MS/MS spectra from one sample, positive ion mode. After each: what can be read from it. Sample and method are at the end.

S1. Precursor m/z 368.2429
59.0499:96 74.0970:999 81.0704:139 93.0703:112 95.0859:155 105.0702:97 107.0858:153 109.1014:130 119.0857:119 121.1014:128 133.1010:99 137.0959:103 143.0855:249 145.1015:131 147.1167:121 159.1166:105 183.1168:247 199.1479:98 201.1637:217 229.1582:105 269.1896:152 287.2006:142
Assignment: Ion formula C20H34NO5+; adduct and structure open. RT 330 s.
Peak formulas, by exact mass: 287.2006 C19H27O2+ loss of CH7NO3 | 269.1896 C19H25O+ loss of CH9NO4 | 201.1637 C15H21+ | 199.1479 C15H19+ | 183.1168 C14H15+ | 143.0855 C11H11+ | 137.0959 C9H13O+ | 119.0857 C9H11+ | 109.1014 C8H13+ | 107.0858 C8H11+ | 105.0702 C8H9+ | 95.0859 C7H11+ | 93.0703 C7H9+ | 81.0704 C6H9+ | 59.0499 C3H7O+

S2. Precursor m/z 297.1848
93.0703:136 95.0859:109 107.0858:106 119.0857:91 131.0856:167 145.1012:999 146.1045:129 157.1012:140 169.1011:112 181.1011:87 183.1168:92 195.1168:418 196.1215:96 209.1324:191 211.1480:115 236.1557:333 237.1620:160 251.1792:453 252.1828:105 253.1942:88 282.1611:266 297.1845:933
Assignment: Ion formula C20H25O2+; adduct and structure open. Class: Prenol lipids. RT 332 s.
Peak formulas, by exact mass: 297.1845 C20H25O2+ precursor | 282.1611 C19H22O2+• | 251.1792 C19H23+ loss of CH2O2 | 236.1557 C18H20+• | 211.1480 C16H19+ loss of C4H6O2 | 209.1324 C16H17+ loss of C4H8O2 | 195.1168 C15H15+ | 183.1168 C14H15+ | 181.1011 C14H13+ | 169.1011 C13H13+ | 119.0857 C9H11+ | 107.0858 C8H11+ | 95.0859 C7H11+ | 93.0703 C7H9+

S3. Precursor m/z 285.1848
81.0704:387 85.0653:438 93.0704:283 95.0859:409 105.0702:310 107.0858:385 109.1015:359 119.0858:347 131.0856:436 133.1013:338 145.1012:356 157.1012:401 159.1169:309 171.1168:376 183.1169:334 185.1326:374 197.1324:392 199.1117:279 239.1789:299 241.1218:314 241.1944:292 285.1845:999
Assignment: Ion formula C19H25O2+; adduct and structure open. RT 332 s.
Peak formulas, by exact mass: 285.1845 C19H25O2+ precursor | 241.1944 C18H25+ loss of CO2 | 241.1218 C16H17O2+ loss of C3H8 | 239.1789 C18H23+ loss of CH2O2 | 199.1117 C14H15O+ loss of C5H10O | 197.1324 C15H17+ loss of C4H8O2 | 185.1326 C14H17+ | 183.1169 C14H15+ | 119.0858 C9H11+ | 109.1015 C8H13+ | 107.0858 C8H11+ | 105.0702 C8H9+ | 95.0859 C7H11+ | 93.0704 C7H9+ | 85.0653 C5H9O+ | 81.0704 C6H9+

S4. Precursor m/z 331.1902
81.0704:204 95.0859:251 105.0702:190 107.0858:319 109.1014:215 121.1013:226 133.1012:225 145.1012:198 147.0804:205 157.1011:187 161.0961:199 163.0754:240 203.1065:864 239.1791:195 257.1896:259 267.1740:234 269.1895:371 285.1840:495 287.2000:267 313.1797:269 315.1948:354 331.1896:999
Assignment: Ion formula C20H27O4+; adduct and structure open. RT 334 s.
Peak formulas, by exact mass: 331.1896 C20H27O4+ precursor | 313.1797 C20H25O3+ loss of H2O | 287.2000 C19H27O2+ loss of CO2 | 269.1895 C19H25O+ loss of CH2O3 | 267.1740 C19H23O+ loss of CH2O2 + H2O | 257.1896 C18H25O+ loss of C2H2O3 | 239.1791 C18H23+ loss of C2H4O4 | 203.1065 C13H15O2+ | 163.0754 C10H11O2+ | 161.0961 C11H13O+ | 109.1014 C8H13+ | 107.0858 C8H11+ | 105.0702 C8H9+ | 95.0859 C7H11+ | 81.0704 C6H9+

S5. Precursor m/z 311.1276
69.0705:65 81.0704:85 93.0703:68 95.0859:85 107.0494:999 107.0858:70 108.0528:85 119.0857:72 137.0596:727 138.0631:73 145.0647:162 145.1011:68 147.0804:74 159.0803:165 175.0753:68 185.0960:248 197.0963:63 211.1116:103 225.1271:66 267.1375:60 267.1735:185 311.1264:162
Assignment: Ion formula C19H19O4+; adduct and structure open. RT 334 s.
Peak formulas, by exact mass: 311.1264 C19H19O4+ precursor | 267.1375 C18H19O2+ loss of CO2 | 225.1271 C16H17O+ loss of C3H2O3 | 211.1116 C15H15O+ | 197.0963 C14H13O+ | 185.0960 C13H13O+ | 175.0753 C11H11O2+ | 159.0803 C11H11O+ | 145.0647 C10H9O+ | 137.0596 C8H9O2+ | 119.0857 C9H11+ | 107.0858 C8H11+ | 107.0494 C7H7O+ | 95.0859 C7H11+ | 93.0703 C7H9+ | 81.0704 C6H9+ | 69.0705 C5H9+

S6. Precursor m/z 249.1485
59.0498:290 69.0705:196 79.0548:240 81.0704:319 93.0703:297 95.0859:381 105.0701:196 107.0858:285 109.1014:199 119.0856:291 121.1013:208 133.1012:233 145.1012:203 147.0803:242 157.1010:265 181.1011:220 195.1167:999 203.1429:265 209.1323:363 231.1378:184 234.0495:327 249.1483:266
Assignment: Ion formula C15H21O3+; adduct and structure open. RT 333 s.
Peak formulas, by exact mass: 249.1483 C15H21O3+ precursor | 231.1378 C15H19O2+ loss of H2O | 203.1429 C14H19O+ loss of CH2O2 | 195.1167 C15H15+ loss of 3 H2O | 181.1011 C14H13+ loss of CH8O3 | 119.0856 C9H11+ | 109.1014 C8H13+ | 107.0858 C8H11+ | 105.0701 C8H9+ | 95.0859 C7H11+ | 93.0703 C7H9+ | 81.0704 C6H9+ | 79.0548 C6H7+ | 69.0705 C5H9+ | 59.0498 C3H7O+

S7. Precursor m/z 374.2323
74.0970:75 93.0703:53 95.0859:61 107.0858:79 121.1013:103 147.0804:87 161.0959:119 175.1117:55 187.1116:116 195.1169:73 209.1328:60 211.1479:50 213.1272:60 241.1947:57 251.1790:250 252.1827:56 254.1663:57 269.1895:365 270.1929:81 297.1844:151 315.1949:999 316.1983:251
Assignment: Tentative composition C22H32NO4+. RT 335 s.
Peak formulas, by exact mass: 315.1949 C20H27O3+ loss of C2H5NO | 297.1844 C20H25O2+ loss of C2H7NO2 | 269.1895 C19H25O+ | 251.1790 C19H23+ | 241.1947 C18H25+ | 213.1272 C15H17O+ | 211.1479 C16H19+ | 209.1328 C16H17+ | 195.1169 C15H15+ | 187.1116 C13H15O+ | 175.1117 C12H15O+ | 161.0959 C11H13O+ | 107.0858 C8H11+ | 95.0859 C7H11+ | 93.0703 C7H9+ | 74.0970 C4H12N+

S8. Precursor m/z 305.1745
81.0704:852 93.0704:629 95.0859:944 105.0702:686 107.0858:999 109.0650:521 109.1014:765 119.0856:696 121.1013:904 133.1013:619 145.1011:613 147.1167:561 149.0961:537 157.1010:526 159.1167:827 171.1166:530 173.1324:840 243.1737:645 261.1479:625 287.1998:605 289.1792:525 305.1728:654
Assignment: Unassigned. RT 335 s.

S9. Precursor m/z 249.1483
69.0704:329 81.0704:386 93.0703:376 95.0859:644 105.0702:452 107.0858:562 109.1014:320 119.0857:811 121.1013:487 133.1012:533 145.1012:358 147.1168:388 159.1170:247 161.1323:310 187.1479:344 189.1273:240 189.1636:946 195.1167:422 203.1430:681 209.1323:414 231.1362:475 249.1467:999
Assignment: No confident match or formula. RT 338 s.

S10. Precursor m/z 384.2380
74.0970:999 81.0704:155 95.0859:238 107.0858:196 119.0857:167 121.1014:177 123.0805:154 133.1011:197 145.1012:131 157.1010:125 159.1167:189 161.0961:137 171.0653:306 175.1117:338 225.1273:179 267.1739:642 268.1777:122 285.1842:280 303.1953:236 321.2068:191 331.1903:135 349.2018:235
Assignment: Ion formula C20H34NO6+; adduct and structure open. RT 332 s.
Peak formulas, by exact mass: 349.2018 C20H29O5+ loss of H2O + NH3 | 331.1903 C20H27O4+ loss of 2 H2O + NH3 | 321.2068 C19H29O4+ loss of CH5NO2 | 303.1953 C19H27O3+ loss of CH7NO3 | 285.1842 C19H25O2+ loss of CH9NO4 | 267.1739 C19H23O+ | 175.1117 C12H15O+ | 171.0653 C8H11O4+ | 161.0961 C11H13O+ | 123.0805 C8H11O+ | 119.0857 C9H11+ | 107.0858 C8H11+ | 95.0859 C7H11+ | 81.0704 C6H9+

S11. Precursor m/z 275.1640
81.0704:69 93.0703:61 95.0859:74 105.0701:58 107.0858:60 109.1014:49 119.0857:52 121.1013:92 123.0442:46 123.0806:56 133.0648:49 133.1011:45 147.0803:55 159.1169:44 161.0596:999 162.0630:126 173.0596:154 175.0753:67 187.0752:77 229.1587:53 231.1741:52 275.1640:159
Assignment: Ion formula C17H23O3+; adduct and structure open. RT 333 s.
Peak formulas, by exact mass: 275.1640 C17H23O3+ precursor | 231.1741 C16H23O+ loss of CO2 | 229.1587 C16H21O+ loss of CH2O2 | 187.0752 C12H11O2+ loss of C5H12O | 175.0753 C11H11O2+ | 173.0596 C11H9O2+ | 161.0596 C10H9O2+ | 133.0648 C9H9O+ | 123.0806 C8H11O+ | 123.0442 C7H7O2+ | 119.0857 C9H11+ | 109.1014 C8H13+ | 107.0858 C8H11+ | 105.0701 C8H9+ | 95.0859 C7H11+ | 93.0703 C7H9+ | 81.0704 C6H9+

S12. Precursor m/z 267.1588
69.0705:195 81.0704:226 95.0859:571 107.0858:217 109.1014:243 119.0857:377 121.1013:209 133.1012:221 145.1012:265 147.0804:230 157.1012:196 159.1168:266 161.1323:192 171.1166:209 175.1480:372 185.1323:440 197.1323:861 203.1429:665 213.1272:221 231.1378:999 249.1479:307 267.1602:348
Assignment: Ion formula C15H23O4+; adduct and structure open. RT 338 s.
Peak formulas, by exact mass: 267.1602 C15H23O4+ precursor | 249.1479 C15H21O3+ loss of H2O | 231.1378 C15H19O2+ loss of 2 H2O | 213.1272 C15H17O+ loss of 3 H2O | 203.1429 C14H19O+ loss of CH2O2 + H2O | 185.1323 C14H17+ loss of CH6O4 | 175.1480 C13H19+ loss of C2H4O4 | 161.1323 C12H17+ | 119.0857 C9H11+ | 109.1014 C8H13+ | 107.0858 C8H11+ | 95.0859 C7H11+ | 81.0704 C6H9+ | 69.0705 C5H9+

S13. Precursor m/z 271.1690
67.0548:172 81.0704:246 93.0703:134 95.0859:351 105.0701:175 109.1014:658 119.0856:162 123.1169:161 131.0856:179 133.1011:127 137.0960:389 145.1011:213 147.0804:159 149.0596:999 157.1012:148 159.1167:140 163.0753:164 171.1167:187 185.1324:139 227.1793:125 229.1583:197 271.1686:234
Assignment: Ion formula C18H23O2+; adduct and structure open. RT 336 s.
Peak formulas, by exact mass: 271.1686 C18H23O2+ precursor | 229.1583 C16H21O+ loss of C2H2O | 227.1793 C17H23+ loss of CO2 | 185.1324 C14H17+ loss of C4H6O2 | 163.0753 C10H11O2+ | 149.0596 C9H9O2+ | 137.0960 C9H13O+ | 123.1169 C9H15+ | 119.0856 C9H11+ | 109.1014 C8H13+ | 105.0701 C8H9+ | 95.0859 C7H11+ | 93.0703 C7H9+ | 81.0704 C6H9+ | 67.0548 C5H7+

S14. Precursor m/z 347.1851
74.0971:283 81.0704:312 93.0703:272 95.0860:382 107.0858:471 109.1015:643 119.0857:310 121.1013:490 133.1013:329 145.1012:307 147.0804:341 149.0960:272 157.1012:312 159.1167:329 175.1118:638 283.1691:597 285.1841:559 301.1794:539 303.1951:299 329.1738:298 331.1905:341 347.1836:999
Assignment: Ion formula C20H27O5+; adduct and structure open. RT 331 s.
Peak formulas, by exact mass: 347.1836 C20H27O5+ precursor | 303.1951 C19H27O3+ loss of CO2 | 301.1794 C19H25O3+ loss of CH2O2 | 283.1691 C19H23O2+ loss of CH2O2 + H2O | 175.1118 C12H15O+ | 119.0857 C9H11+ | 109.1015 C8H13+ | 107.0858 C8H11+ | 95.0860 C7H11+ | 93.0703 C7H9+ | 81.0704 C6H9+

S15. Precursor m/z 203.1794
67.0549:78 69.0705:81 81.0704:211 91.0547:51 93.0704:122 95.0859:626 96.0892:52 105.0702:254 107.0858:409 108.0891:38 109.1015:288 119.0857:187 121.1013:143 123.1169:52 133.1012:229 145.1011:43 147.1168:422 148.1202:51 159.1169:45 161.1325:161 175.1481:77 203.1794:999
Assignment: Ion formula C15H23+; adduct and structure open. RT 331 s.
Peak formulas, by exact mass: 203.1794 C15H23+ precursor | 175.1481 C13H19+ loss of C2H4 | 161.1325 C12H17+ loss of C3H6 | 123.1169 C9H15+ loss of C6H8 | 119.0857 C9H11+ loss of C6H12 | 109.1015 C8H13+ loss of C7H10 | 107.0858 C8H11+ loss of C7H12 | 105.0702 C8H9+ loss of C7H14 | 95.0859 C7H11+ | 93.0704 C7H9+ | 91.0547 C7H7+ | 81.0704 C6H9+ | 69.0705 C5H9+ | 67.0549 C5H7+

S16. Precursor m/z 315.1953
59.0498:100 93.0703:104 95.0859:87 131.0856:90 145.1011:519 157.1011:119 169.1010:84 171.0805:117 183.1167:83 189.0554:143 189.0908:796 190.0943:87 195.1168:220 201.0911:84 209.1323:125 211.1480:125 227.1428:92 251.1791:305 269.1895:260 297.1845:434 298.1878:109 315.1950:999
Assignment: Ion formula C20H27O3+; adduct and structure open. Class: Prenol lipids. RT 333 s.
Peak formulas, by exact mass: 315.1950 C20H27O3+ precursor | 297.1845 C20H25O2+ loss of H2O | 269.1895 C19H25O+ loss of CH2O2 | 251.1791 C19H23+ loss of CH2O2 + H2O | 227.1428 C16H19O+ loss of C4H8O2 | 211.1480 C16H19+ | 209.1323 C16H17+ | 201.0911 C13H13O2+ | 195.1168 C15H15+ | 189.0908 C12H13O2+ | 189.0554 C11H9O3+ | 183.1167 C14H15+ | 171.0805 C12H11O+ | 169.1010 C13H13+ | 95.0859 C7H11+ | 93.0703 C7H9+ | 59.0498 C3H7O+

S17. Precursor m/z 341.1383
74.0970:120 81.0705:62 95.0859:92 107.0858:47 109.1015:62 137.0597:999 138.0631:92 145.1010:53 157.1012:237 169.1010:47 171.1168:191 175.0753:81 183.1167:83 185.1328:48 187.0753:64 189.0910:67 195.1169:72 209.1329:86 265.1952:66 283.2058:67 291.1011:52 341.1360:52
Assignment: Ion formula C20H21O5+; adduct and structure open. RT 332 s.
Peak formulas, by exact mass: 341.1360 C20H21O5+ precursor | 291.1011 C19H15O3+ loss of CH6O2 | 209.1329 C16H17+ | 195.1169 C15H15+ | 189.0910 C12H13O2+ | 187.0753 C12H11O2+ | 185.1328 C14H17+ | 183.1167 C14H15+ | 175.0753 C11H11O2+ | 169.1010 C13H13+ | 137.0597 C8H9O2+ | 109.1015 C8H13+ | 107.0858 C8H11+ | 95.0859 C7H11+ | 81.0705 C6H9+

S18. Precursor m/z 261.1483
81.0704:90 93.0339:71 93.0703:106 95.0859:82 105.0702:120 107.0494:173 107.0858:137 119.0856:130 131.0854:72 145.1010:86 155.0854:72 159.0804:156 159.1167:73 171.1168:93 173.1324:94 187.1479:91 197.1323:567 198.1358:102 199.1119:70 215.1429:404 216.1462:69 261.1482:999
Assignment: Ion formula C16H21O3+; adduct and structure open. RT 335 s.
Peak formulas, by exact mass: 261.1482 C16H21O3+ precursor | 215.1429 C15H19O+ loss of CH2O2 | 199.1119 C14H15O+ loss of C2H6O2 | 197.1323 C15H17+ loss of CH2O2 + H2O | 187.1479 C14H19+ loss of C2H2O3 | 159.0804 C11H11O+ | 155.0854 C12H11+ | 119.0856 C9H11+ | 107.0858 C8H11+ | 107.0494 C7H7O+ | 105.0702 C8H9+ | 95.0859 C7H11+ | 93.0703 C7H9+ | 93.0339 C6H5O+ | 81.0704 C6H9+

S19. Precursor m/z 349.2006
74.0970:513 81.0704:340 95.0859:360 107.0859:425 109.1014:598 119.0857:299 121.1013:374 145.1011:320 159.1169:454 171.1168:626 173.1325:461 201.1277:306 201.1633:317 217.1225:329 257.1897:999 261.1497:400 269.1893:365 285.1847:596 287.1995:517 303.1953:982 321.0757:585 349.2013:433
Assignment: Likely formula C20H28O5 ([M+H]+, ion C20H29O5+). RT 337 s.
Peak formulas, by exact mass: 349.2013 C20H29O5+ precursor | 303.1953 C19H27O3+ loss of CH2O2 | 285.1847 C19H25O2+ loss of CH2O2 + H2O | 269.1893 C19H25O+ loss of CH4O4 | 261.1497 C16H21O3+ loss of C4H8O2 | 257.1897 C18H25O+ loss of C2H4O4 | 217.1225 C14H17O2+ | 201.1633 C15H21+ | 201.1277 C14H17O+ | 119.0857 C9H11+ | 109.1014 C8H13+ | 107.0859 C8H11+ | 95.0859 C7H11+ | 81.0704 C6H9+
Chance of each structure for C20H28O5 [M+H]+: Gibberellin A14, C=C1CC23CC1CCC2C1(C)CCC(O)C(C)(C(=O)O)C1C3C(=O)O (0.10) | Gibberellin A53, C=C1CC23CC1(O)CCC2C1(C)CCCC(C)(C(=O)O)C1C3C(=O)O (0.03) | not listed (0.87)

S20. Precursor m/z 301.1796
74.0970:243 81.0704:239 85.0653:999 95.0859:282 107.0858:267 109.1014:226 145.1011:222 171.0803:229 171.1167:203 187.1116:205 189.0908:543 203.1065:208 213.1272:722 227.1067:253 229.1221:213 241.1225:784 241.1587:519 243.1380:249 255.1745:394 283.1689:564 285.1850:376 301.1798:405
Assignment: Ion formula C19H25O3+; adduct and structure open. RT 334 s.
Peak formulas, by exact mass: 301.1798 C19H25O3+ precursor | 283.1689 C19H23O2+ loss of H2O | 255.1745 C18H23O+ loss of CH2O2 | 243.1380 C16H19O2+ loss of C3H6O | 241.1587 C17H21O+ loss of C2H4O2 | 241.1225 C16H17O2+ loss of C3H8O | 229.1221 C15H17O2+ loss of C4H8O | 227.1067 C15H15O2+ loss of C4H10O | 213.1272 C15H17O+ loss of C4H8O2 | 203.1065 C13H15O2+ loss of C6H10O | 189.0908 C12H13O2+ | 187.1116 C13H15O+ | 171.0803 C12H11O+ | 109.1014 C8H13+ | 107.0858 C8H11+ | 95.0859 C7H11+ | 85.0653 C5H9O+ | 81.0704 C6H9+

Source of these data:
Source given for the study: environmental samples
Instrument: Q Exactive HF
Preparation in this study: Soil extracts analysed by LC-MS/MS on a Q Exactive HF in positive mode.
Method: positive mode LC-MS/MS, Q Exactive HF
Setting: forest
Material: forest soil
Project: Tuebingen Forest Soil Meta-Metabolome
Keywords: Soil, Meta-Metabolome
Repository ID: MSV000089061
